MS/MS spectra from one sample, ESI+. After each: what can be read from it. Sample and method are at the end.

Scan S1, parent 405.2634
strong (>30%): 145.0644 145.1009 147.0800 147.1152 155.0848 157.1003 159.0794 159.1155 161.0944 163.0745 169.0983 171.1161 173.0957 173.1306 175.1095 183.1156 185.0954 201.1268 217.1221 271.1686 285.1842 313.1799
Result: Composition C24H37O5+; not identified further. Eluted at 3.1 min.
Assigned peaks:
  145.0644 C10H9O+
  147.0800 C10H11O+
  155.0848 C12H11+
  159.0794 C11H11O+
  159.1155 C12H15+
  163.0745 C10H11O2+
  171.1161 C13H15+
  173.0957 C12H13O+
  183.1156 C14H15+
  185.0954 C13H13O+
  201.1268 C14H17O+
  217.1221 C14H17O2+ (loss of C10H20O3)
  271.1686 C18H23O2+ (loss of C6H14O3)
  285.1842 C19H25O2+ (loss of C5H12O3)

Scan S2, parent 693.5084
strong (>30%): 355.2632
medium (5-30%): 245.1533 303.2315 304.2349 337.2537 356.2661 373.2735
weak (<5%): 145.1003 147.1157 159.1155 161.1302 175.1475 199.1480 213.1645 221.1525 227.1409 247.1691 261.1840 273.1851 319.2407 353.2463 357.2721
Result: *OC1CCC2(C)C(C1)CC(O)C1C2CC(O)C2(C)C(C(C)CCC(=O)O)CCC12 with * = one 20:5 acyl chain, C44H68O6, [M+H]+ (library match). Eluted at 5.6 min.
Assigned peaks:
  147.1157 C11H15+
  175.1475 C13H19+
  199.1480 C15H19+
  221.1525 C14H21O2+
  245.1533 C16H21O2+
  247.1691 C16H23O2+
  261.1840 C17H25O2+
  273.1851 C18H25O2+
  303.2315 C20H31O2+
  319.2407 C24H31+
  353.2463 C24H33O2+
  355.2632 C24H35O2+
  373.2735 C24H37O3+

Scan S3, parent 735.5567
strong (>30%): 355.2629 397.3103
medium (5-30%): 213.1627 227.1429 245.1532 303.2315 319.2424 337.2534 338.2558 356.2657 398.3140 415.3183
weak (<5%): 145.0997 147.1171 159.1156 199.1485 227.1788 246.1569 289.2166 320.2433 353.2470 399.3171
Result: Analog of *OC1CCC2(C)C(C1)CC(O)C1C2CC(O)C2(C)C(C(C)CCC(=O)O)CCC12 with * = one 20:5 acyl chain; mass difference +42.0470, +C3H6. (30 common, 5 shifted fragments) So [M+H]+ of C47H74O6. Suggests C3H6 more (longer chain). The link is tentative. Eluted at 6.6 min.
Assigned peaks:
  147.1171 C11H15+
  159.1156 C12H15+
  199.1485 C15H19+
  213.1627 C16H21+
  227.1429 C16H19O+
  227.1788 C17H23+
  245.1532 C16H21O2+
  289.2166 C19H29O2+
  303.2315 C20H31O2+
  319.2424 C24H31+
  337.2534 C24H33O+
  353.2470 C24H33O2+
  355.2629 C24H35O2+
  397.3103 C27H41O2+
  415.3183 C27H43O3+

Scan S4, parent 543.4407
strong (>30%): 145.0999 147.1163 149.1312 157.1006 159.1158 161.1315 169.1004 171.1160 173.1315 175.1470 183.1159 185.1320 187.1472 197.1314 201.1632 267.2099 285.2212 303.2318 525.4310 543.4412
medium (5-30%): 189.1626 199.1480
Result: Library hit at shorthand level: *OCCCCCCCCCCCCCCC(=O)O with * = one 20:5 acyl chain | C35H58O4 | [M+H]+. Eluted at 6.5 min.
Assigned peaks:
  147.1163 C11H15+
  149.1312 C11H17+
  159.1158 C12H15+
  161.1315 C12H17+
  171.1160 C13H15+
  173.1315 C13H17+
  175.1470 C13H19+
  183.1159 C14H15+
  185.1320 C14H17+
  187.1472 C14H19+
  189.1626 C14H21+
  197.1314 C15H17+
  199.1480 C15H19+
  201.1632 C15H21+
  267.2099 C20H27+
  285.2212 C20H29O+
  303.2318 C20H31O2+
  525.4310 C35H57O3+ (loss of H2O)
  543.4412 C35H59O4+ precursor

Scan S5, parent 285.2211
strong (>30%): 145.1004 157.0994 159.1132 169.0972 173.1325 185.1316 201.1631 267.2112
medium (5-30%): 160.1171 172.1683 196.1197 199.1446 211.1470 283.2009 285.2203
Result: Composition C20H29O+; not identified further. Eluted at 4.9 min.
Structure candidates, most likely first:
  0.08 7alpha-hydroxydehydroabietinol, CC(C)c1ccc2c(c1)C(O)CC1C(C)(CO)CCCC21C as [M+H-H2O]+
  0.05 C=C1C=C2CC(C)C3C(CCC4(C)C(=O)CCC34)C2CC1 as [M+H]+
  0.04 CC12CCCCC1=CC=C1C2CCC2(C)C(C=O)CCC12 as [M+H]+
  0.83 other
Assigned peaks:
  173.1325 C13H17+ (loss of C7H12O)
  185.1316 C14H17+ (loss of C6H12O)
  201.1631 C15H21+ (loss of C5H8O)
  211.1470 C16H19+ (loss of C4H10O)
  267.2112 C20H27+ (loss of H2O)
  285.2203 C20H29O+ precursor

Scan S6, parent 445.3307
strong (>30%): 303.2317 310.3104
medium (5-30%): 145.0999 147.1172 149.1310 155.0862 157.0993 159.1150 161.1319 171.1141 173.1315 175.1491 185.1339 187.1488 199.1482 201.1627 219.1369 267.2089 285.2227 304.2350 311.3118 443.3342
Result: Lipid *OC(CCCCC)CC(=O)O with * = one 20:5 acyl chain (C28H44O4, [M+H]+), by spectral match. Eluted at 5.2 min.
Assigned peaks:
  147.1172 C11H15+
  155.0862 C12H11+
  161.1319 C12H17+
  173.1315 C13H17+
  187.1488 C14H19+
  199.1482 C15H19+
  201.1627 C15H21+
  219.1369 C14H19O2+
  303.2317 C20H31O2+ (loss of C8H14O2)

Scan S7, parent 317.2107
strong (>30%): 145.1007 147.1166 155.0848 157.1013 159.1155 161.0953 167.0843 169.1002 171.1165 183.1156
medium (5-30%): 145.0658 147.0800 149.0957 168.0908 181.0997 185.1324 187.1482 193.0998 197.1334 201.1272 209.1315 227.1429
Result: Likely formula C20H28O3 ([M+H]+, ion C20H29O3+). Eluted at 2.4 min.
Assigned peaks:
  147.0800 C10H11O+ (loss of C10H18O2)
  147.1166 C11H15+ (loss of C9H14O3)
  149.0957 C10H13O+ (loss of C10H16O2)
  155.0848 C12H11+ (loss of C8H18O3)
  161.0953 C11H13O+ (loss of C9H16O2)
  167.0843 C13H11+ (loss of C7H18O3)
  171.1165 C13H15+ (loss of C7H14O3)
  183.1156 C14H15+ (loss of C6H14O3)
  185.1324 C14H17+ (loss of C6H12O3)
  187.1482 C14H19+ (loss of C6H10O3)
  201.1272 C14H17O+ (loss of C6H12O2)
  227.1429 C16H19O+ (loss of C4H10O2)

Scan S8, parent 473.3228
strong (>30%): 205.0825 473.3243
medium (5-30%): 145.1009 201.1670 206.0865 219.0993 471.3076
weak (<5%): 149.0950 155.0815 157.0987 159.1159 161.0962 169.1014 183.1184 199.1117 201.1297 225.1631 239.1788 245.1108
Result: Likely formula C27H46O5 ([M+Na]+, ion C27H46NaO5+). Likely class: Prenol lipids. Eluted at 5.1 min.
Assigned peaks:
  159.1159 C12H15+
  161.0962 C11H13O+
  205.0825 C10H14NaO3+
  219.0993 C11H16NaO3+
  473.3243 C27H46NaO5+ precursor

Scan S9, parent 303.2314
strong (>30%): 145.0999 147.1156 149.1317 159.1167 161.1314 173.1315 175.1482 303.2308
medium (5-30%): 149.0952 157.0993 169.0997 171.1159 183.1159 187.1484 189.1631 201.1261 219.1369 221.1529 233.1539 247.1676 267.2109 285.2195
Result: Composition C20H31O2+; not identified further. Eluted at 5.5 min.
Assigned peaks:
  147.1156 C11H15+ (loss of C9H16O2)
  149.0952 C10H13O+ (loss of C10H18O)
  149.1317 C11H17+ (loss of C9H14O2)
  159.1167 C12H15+ (loss of C8H16O2)
  161.1314 C12H17+ (loss of C8H14O2)
  171.1159 C13H15+ (loss of C7H16O2)
  173.1315 C13H17+ (loss of C7H14O2)
  175.1482 C13H19+ (loss of C7H12O2)
  187.1484 C14H19+ (loss of C6H12O2)
  189.1631 C14H21+ (loss of C6H10O2)
  201.1261 C14H17O+ (loss of C6H14O)
  219.1369 C14H19O2+ (loss of C6H12)
  221.1529 C14H21O2+ (loss of C6H10)
  233.1539 C15H21O2+ (loss of C5H10)
  247.1676 C16H23O2+ (loss of C4H8)
  267.2109 C20H27+ (loss of 2 H2O)
  285.2195 C20H29O+ (loss of H2O)
  303.2308 C20H31O2+ precursor

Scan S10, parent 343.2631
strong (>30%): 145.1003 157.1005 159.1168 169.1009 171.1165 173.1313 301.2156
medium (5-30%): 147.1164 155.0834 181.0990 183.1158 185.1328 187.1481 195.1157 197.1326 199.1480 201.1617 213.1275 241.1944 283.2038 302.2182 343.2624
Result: Composition C23H35O2+; not identified further. Eluted at 3.9 min.
Assigned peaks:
  147.1164 C11H15+ (loss of C12H20O2)
  159.1168 C12H15+ (loss of C11H20O2)
  171.1165 C13H15+ (loss of C10H20O2)
  173.1313 C13H17+ (loss of C10H18O2)
  183.1158 C14H15+ (loss of C9H20O2)
  185.1328 C14H17+ (loss of C9H18O2)
  187.1481 C14H19+ (loss of C9H16O2)
  197.1326 C15H17+ (loss of C8H18O2)
  199.1480 C15H19+ (loss of C8H16O2)
  213.1275 C15H17O+ (loss of C8H18O)
  241.1944 C18H25+ (loss of C5H10O2)
  283.2038 C20H27O+ (loss of C3H8O)
  301.2156 C20H29O2+ (loss of C3H6)
  343.2624 C23H35O2+ precursor

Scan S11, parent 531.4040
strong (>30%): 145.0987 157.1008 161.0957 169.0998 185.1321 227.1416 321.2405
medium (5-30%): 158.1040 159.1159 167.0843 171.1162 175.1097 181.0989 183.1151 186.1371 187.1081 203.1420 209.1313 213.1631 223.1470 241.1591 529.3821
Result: Composition C33H55O5+; not identified further. Eluted at 5.9 min.
Assigned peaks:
  159.1159 C12H15+
  161.0957 C11H13O+
  167.0843 C13H11+
  171.1162 C13H15+
  185.1321 C14H17+
  203.1420 C14H19O+
  209.1313 C16H17+
  213.1631 C16H21+
  223.1470 C17H19+
  227.1416 C16H19O+
  241.1591 C17H21O+
  321.2405 C20H33O3+

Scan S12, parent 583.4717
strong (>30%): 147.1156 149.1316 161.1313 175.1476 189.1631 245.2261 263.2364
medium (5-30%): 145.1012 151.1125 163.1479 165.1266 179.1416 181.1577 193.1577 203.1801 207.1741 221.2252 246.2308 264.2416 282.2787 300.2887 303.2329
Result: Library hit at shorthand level: *OC(CC=CCCCCCCCC(=O)O)CCCCCC with * = one 20:5 acyl chain | C38H62O4 | [M+H]+. Double-bond position and branching are not determined. Eluted at 6.8 min.
Assigned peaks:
  147.1156 C11H15+
  149.1316 C11H17+
  161.1313 C12H17+
  163.1479 C12H19+
  165.1266 C11H17O+
  175.1476 C13H19+
  181.1577 C12H21O+
  189.1631 C14H21+
  193.1577 C13H21O+
  207.1741 C14H23O+
  221.2252 C16H29+
  245.2261 C18H29+
  263.2364 C18H31O+

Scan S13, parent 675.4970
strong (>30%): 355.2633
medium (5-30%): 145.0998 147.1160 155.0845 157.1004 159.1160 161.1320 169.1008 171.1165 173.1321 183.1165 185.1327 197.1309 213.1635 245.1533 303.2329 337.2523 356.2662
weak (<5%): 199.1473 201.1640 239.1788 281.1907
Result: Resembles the [M+H]+ spectrum of *OC1CCC2(C)C(C1)CC(O)C1C2CC(O)C2(C)C(C(C)CCC(=O)O)CCC12 with * = one 22:6 acyl chain (m/z 719.5245); the precursor differs by -C2H4O. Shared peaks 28, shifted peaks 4. Likely C44H66O5, observed as [M+H]+. Treat the relationship as a lead only. Eluted at 6.2 min.
Assigned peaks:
  147.1160 C11H15+
  159.1160 C12H15+
  161.1320 C12H17+
  171.1165 C13H15+
  173.1321 C13H17+
  183.1165 C14H15+
  185.1327 C14H17+
  199.1473 C15H19+
  201.1640 C15H21+
  213.1635 C16H21+
  245.1533 C16H21O2+
  337.2523 C24H33O+
  355.2633 C24H35O2+

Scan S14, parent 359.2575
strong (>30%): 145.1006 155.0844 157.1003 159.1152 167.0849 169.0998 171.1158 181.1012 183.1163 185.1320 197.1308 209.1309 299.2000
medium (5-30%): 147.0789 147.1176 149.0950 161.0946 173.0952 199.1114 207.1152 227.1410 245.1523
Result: Composition C23H35O3+; not identified further. Eluted at 4.0 min.
Assigned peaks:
  149.0950 C10H13O+
  155.0844 C12H11+
  167.0849 C13H11+ (loss of C10H24O3)
  171.1158 C13H15+ (loss of C10H20O3)
  173.0952 C12H13O+ (loss of C11H22O2)
  181.1012 C14H13+ (loss of C9H22O3)
  183.1163 C14H15+ (loss of C9H20O3)
  185.1320 C14H17+ (loss of C9H18O3)
  199.1114 C14H15O+ (loss of C9H20O2)
  245.1523 C16H21O2+ (loss of C7H14O)
  299.2000 C20H27O2+ (loss of C3H8O)

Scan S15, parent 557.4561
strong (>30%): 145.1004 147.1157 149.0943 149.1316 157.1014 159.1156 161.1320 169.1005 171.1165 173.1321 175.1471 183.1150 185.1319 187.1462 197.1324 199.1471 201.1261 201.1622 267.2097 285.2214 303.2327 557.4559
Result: Composition C36H61O4+; not identified further. Likely class: Fatty Acyls. Eluted at 6.7 min.
Assigned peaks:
  147.1157 C11H15+
  149.1316 C11H17+
  159.1156 C12H15+
  161.1320 C12H17+
  171.1165 C13H15+
  173.1321 C13H17+
  175.1471 C13H19+
  185.1319 C14H17+
  197.1324 C15H17+
  199.1471 C15H19+
  201.1261 C14H17O+
  267.2097 C20H27+
  285.2214 C20H29O+
  303.2327 C20H31O2+
  557.4559 C36H61O4+ precursor

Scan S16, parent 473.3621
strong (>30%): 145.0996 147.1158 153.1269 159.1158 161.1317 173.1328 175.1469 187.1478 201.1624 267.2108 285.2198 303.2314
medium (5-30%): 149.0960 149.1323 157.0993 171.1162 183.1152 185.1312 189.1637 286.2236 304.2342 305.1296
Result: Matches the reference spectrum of FA 20:5 ester of 3-hydroxydecanoic acid: C30H48O4, ion [M+H]+. Compound class: fatty acid ester. Eluted at 5.7 min.
Assigned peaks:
  147.1158 C11H15+
  149.0960 C10H13O+
  149.1323 C11H17+
  153.1269 C10H17O+
  159.1158 C12H15+
  161.1317 C12H17+
  171.1162 C13H15+
  173.1328 C13H17+
  175.1469 C13H19+
  185.1312 C14H17+
  187.1478 C14H19+
  189.1637 C14H21+
  267.2108 C20H27+
  285.2198 C20H29O+ (loss of C10H20O3)
  303.2314 C20H31O2+ (loss of C10H18O2)

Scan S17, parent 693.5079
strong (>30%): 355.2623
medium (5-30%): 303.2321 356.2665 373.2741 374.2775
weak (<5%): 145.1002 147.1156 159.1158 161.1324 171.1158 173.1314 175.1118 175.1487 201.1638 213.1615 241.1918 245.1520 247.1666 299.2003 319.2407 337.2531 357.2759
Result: *OC1CCC2(C)C(C1)CC(O)C1C2CC(O)C2(C)C(C(C)CCC(=O)O)CCC12 with * = one 20:5 acyl chain, C44H68O6, [M+H]+ (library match). Eluted at 4.8 min.
Assigned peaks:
  147.1156 C11H15+
  159.1158 C12H15+
  161.1324 C12H17+
  173.1314 C13H17+
  175.1118 C12H15O+
  175.1487 C13H19+
  201.1638 C15H21+
  245.1520 C16H21O2+
  303.2321 C20H31O2+
  319.2407 C24H31+
  337.2531 C24H33O+
  355.2623 C24H35O2+
  373.2741 C24H37O3+

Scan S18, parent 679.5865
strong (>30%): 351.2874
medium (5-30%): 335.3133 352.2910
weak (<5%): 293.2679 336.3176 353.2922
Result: Composition C40H80NaO6+; not identified further. Likely class: Fatty Acyls. Eluted at 5.4 min.

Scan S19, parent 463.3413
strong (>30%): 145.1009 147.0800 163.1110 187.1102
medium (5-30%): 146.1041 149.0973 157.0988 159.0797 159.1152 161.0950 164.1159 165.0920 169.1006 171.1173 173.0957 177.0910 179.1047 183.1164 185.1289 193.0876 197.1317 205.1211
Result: Composition C28H47O5+; not identified further. Eluted at 4.4 min.
Assigned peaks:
  147.0800 C10H11O+
  159.0797 C11H11O+
  161.0950 C11H13O+
  163.1110 C11H15O+
  171.1173 C13H15+
  173.0957 C12H13O+
  177.0910 C11H13O2+
  183.1164 C14H15+
  197.1317 C15H17+
  205.1211 C13H17O2+

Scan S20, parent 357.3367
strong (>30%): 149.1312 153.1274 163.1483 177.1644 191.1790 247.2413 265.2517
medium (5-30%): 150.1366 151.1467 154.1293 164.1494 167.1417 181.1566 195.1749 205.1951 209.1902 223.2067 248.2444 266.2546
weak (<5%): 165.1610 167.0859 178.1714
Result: Composition C22H45O3+; not identified further. Another ion of the same compound would help confirm this. Eluted at 5.4 min.
Assigned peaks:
  149.1312 C11H17+
  153.1274 C10H17O+
  163.1483 C12H19+ (loss of C10H26O3)
  177.1644 C13H21+ (loss of C9H24O3)
  191.1790 C14H23+ (loss of C8H22O3)
  195.1749 C13H23O+ (loss of C9H22O2)

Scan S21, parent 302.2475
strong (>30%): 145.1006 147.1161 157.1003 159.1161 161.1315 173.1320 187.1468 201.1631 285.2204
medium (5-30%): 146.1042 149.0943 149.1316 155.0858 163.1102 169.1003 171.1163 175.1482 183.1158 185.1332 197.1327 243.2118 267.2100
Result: Composition C20H32NO+; not identified further. Eluted at 3.3 min.
Assigned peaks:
  147.1161 C11H15+ (loss of C9H17NO)
  149.1316 C11H17+ (loss of C9H15NO)
  155.0858 C12H11+ (loss of C8H21NO)
  159.1161 C12H15+ (loss of C8H17NO)
  161.1315 C12H17+ (loss of C8H15NO)
  171.1163 C13H15+ (loss of C7H17NO)
  173.1320 C13H17+ (loss of C7H15NO)
  175.1482 C13H19+ (loss of C7H13NO)
  201.1631 C15H21+ (loss of C5H11NO)
  267.2100 C20H27+ (loss of H2O + NH3)
  285.2204 C20H29O+ (loss of NH3)

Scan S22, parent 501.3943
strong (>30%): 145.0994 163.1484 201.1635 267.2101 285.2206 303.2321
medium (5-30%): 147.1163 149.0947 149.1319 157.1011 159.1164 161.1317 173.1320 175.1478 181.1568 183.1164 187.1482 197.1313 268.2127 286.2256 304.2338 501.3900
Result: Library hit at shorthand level: *OC(CCCCCCCCC)CC(=O)O with * = one 20:5 acyl chain | C32H52O4 | [M+H]+. Double-bond position and branching are not determined. Eluted at 6.2 min.
Assigned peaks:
  147.1163 C11H15+
  149.1319 C11H17+
  159.1164 C12H15+
  161.1317 C12H17+
  163.1484 C12H19+
  173.1320 C13H17+
  175.1478 C13H19+
  183.1164 C14H15+
  187.1482 C14H19+
  197.1313 C15H17+
  201.1635 C15H21+
  267.2101 C20H27+
  285.2206 C20H29O+
  303.2321 C20H31O2+ (loss of C12H22O2)
  501.3900 C32H53O4+ precursor

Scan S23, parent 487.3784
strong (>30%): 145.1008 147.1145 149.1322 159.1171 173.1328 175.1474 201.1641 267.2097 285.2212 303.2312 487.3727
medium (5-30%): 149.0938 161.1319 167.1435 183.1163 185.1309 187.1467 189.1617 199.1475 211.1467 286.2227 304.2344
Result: Lipid *OC(CCCCCCCC)CC(=O)O with * = one 20:5 acyl chain (C31H50O4, [M+H]+), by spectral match. Eluted at 5.9 min.
Assigned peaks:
  149.1322 C11H17+
  159.1171 C12H15+
  161.1319 C12H17+
  167.1435 C11H19O+
  173.1328 C13H17+
  175.1474 C13H19+
  183.1163 C14H15+
  199.1475 C15H19+
  201.1641 C15H21+
  267.2097 C20H27+
  285.2212 C20H29O+
  303.2312 C20H31O2+ (loss of C11H20O2)
  487.3727 C31H51O4+ precursor

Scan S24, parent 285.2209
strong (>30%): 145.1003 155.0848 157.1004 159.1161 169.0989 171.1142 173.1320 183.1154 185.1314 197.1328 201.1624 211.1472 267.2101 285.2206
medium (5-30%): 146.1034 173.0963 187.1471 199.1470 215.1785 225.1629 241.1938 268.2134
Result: Composition C20H29O+; not identified further. Eluted at 5.5 min.
Assigned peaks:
  155.0848 C12H11+ (loss of C8H18O)
  159.1161 C12H15+ (loss of C8H14O)
  173.0963 C12H13O+ (loss of C8H16)
  173.1320 C13H17+ (loss of C7H12O)
  185.1314 C14H17+ (loss of C6H12O)
  187.1471 C14H19+ (loss of C6H10O)
  197.1328 C15H17+ (loss of C5H12O)
  199.1470 C15H19+ (loss of C5H10O)
  211.1472 C16H19+ (loss of C4H10O)
  215.1785 C16H23+ (loss of C4H6O)
  225.1629 C17H21+ (loss of C3H8O)
  241.1938 C18H25+ (loss of C2H4O)
  267.2101 C20H27+ (loss of H2O)
  285.2206 C20H29O+ precursor

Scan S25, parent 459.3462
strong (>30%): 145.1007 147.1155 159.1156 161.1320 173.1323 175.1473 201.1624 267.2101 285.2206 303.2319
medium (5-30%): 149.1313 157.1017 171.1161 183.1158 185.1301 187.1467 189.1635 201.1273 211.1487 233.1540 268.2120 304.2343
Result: Likely formula C29H46O4 ([M+H]+, ion C29H47O4+). Eluted at 5.5 min.
Structure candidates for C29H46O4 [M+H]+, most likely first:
  0.30 CCC=CCC=CCC=CCC=CCC=CCCCC(=O)OC(CCCCCC)CC(=O)O
  0.07 CCC=CCC=CCC=CCC=CCC=CCCCC(=O)OC(CCCC)CCCC(=O)O
  0.03 CCC=CCC=CCC=CCC=CCC=CCCCC(=O)OC(CC)CCCCCC(=O)O (in silico)
  0.60 other
Assigned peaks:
  149.1313 C11H17+
  159.1156 C12H15+
  161.1320 C12H17+
  171.1161 C13H15+
  173.1323 C13H17+
  175.1473 C13H19+
  183.1158 C14H15+
  189.1635 C14H21+
  201.1273 C14H17O+
  201.1624 C15H21+
  211.1487 C16H19+
  233.1540 C15H21O2+
  267.2101 C20H27+ (loss of C9H20O4)
  285.2206 C20H29O+ (loss of C9H18O3)
  303.2319 C20H31O2+ (loss of C9H16O2)

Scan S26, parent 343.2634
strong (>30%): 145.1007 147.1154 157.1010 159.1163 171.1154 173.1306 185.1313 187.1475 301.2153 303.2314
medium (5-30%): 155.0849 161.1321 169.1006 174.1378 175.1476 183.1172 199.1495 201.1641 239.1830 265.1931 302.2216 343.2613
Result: Composition C23H35O2+; not identified further. Eluted at 5.6 min.
Assigned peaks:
  155.0849 C12H11+ (loss of C11H24O2)
  159.1163 C12H15+ (loss of C11H20O2)
  161.1321 C12H17+ (loss of C11H18O2)
  175.1476 C13H19+ (loss of C10H16O2)
  183.1172 C14H15+ (loss of C9H20O2)
  185.1313 C14H17+ (loss of C9H18O2)
  187.1475 C14H19+ (loss of C9H16O2)
  201.1641 C15H21+ (loss of C8H14O2)
  301.2153 C20H29O2+ (loss of C3H6)
  303.2314 C20H31O2+ (loss of C3H4)
  343.2613 C23H35O2+ precursor

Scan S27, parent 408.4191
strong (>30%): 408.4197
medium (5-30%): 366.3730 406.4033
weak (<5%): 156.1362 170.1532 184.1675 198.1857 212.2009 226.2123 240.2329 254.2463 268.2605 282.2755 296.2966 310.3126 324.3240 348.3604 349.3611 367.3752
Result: Likely formula C27H53NO ([M+H]+, ion C27H54NO+). Eluted at 7.3 min.
Assigned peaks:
  170.1532 C10H20NO+
  198.1857 C12H24NO+
  212.2009 C13H26NO+ (loss of C14H28)
  240.2329 C15H30NO+ (loss of C12H24)
  254.2463 C16H32NO+ (loss of C11H22)
  324.3240 C21H42NO+ (loss of C6H12)
  348.3604 C24H46N+ (loss of C3H8O)
  366.3730 C24H48NO+ (loss of C3H6)
  408.4197 C27H54NO+ precursor

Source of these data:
MS platform: maXis
Study design: Synthetic mixtures of acyl esters were made by esterification with fatty acids of different chain lengths and analysed by LC-MS/MS to create reference MS/MS spectra. These spectra support reverse metabolomics searches of public data. No biological comparison is designed.
Method: LC-MS/MS, maXis Q-ToF, positive mode
Material: synthetic acyl ester mixture with fatty acid C20:5
Run type: standard
Study: Synthetic mixtures of acyl esters
